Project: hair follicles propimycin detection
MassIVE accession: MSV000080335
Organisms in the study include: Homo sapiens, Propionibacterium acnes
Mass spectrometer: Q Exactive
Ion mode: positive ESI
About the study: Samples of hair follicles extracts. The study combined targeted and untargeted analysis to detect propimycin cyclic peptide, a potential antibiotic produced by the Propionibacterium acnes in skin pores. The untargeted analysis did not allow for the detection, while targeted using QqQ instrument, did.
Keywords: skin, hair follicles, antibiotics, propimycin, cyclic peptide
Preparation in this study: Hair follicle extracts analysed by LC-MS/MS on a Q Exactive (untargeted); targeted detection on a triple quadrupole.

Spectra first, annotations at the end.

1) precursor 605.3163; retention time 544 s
STRONG	605.3163 [precursor], 335.1769, 297.1245, 280.1174, 279.1140 [C15H20O3P+], 271.2054 [C19H27O+], 241.0624, 223.0521 [C11H12O3P+], 215.1433 [C15H19O+], 159.0805 [C11H11O+], 147.1169 [C11H15+]
WEAK	343.0862, 243.1744 [C17H23O+], 213.1639 [C16H21+]
2) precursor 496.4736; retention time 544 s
STRONG	268.2632 [C17H34NO+], 264.2683 [C18H34N+], 251.2562, 250.2528 [C17H32N+], 236.2372 [C16H30N+]
WEAK	479.4648, 478.4628 [C31H60NO2+], 269.2662, 265.2719, 254.2477, 238.2530 [C16H32N+], 237.2408, 95.0855, 82.0652 [C5H8N+]
3) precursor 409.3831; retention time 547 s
STRONG	409.3831 [precursor], 189.1637 [C14H21+], 177.1638 [C13H21+], 163.1482 [C12H19+], 149.1327 [C11H17+], 147.1167 [C11H15+], 137.1326 [C10H17+], 135.1168, 123.1168, 121.1012, 109.1012 [C8H13+], 107.0854 [C8H11+], 95.0855 [C7H11+], 81.0700 [C6H9+]
4) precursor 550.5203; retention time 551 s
STRONG	312.2894 [C19H38NO2+], 298.2736 [C18H36NO2+], 295.2820, 294.2785 [C19H36NO+], 281.2667, 280.2628 [C18H34NO+], 276.2687 [C19H34N+], 264.2680 [C18H34N+], 262.2525 [C18H32N+], 109.1012 [C8H13+], 97.1013 [C7H13+], 95.0856 [C7H11+], 83.0857 [C6H11+], 81.0701 [C6H9+]
5) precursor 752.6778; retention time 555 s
STRONG	521.4571 [C33H61O4+], 509.4555 [C32H61O4+], 507.4400 [C32H59O4+], 482.4296, 481.4260 [C30H57O4+], 123.1169, 121.1016, 109.1012 [C8H13+], 97.1023, 95.0856 [C7H11+], 85.1022 [C6H13+], 85.0761, 83.0858 [C6H11+], 81.0701 [C6H9+]

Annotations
1 (605.3163): [M+H]+ of C33H50O6P2. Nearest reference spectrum Bis (2,4-di-tert-butylphenyl) pentaerythritol diphosphite, CC(C)(C)c1ccc(OP2OCC3(CO2)COP(Oc2ccc(C(C)(C)C)cc2C(C)(C)C)OC3)c(C(C)(C)C)c1; the fit is partial, so an isomer is as likely.
2 (496.4736): Ion C31H62NO3+, likely [M+H]+ of C31H61NO3; structure open. Class: Sphingolipids.
3 (409.3831): Ion formula C30H49+; adduct and structure open.
4 (550.5203): C35H68NO3+ fits the precursor and fragments; [M+H]+ of C35H67NO3. Structure not assigned.
5 (752.6778): Level 3: TG 43:1 | C46H86O6 | [M+NH4]+. Only the total of carbons and double bonds is known.
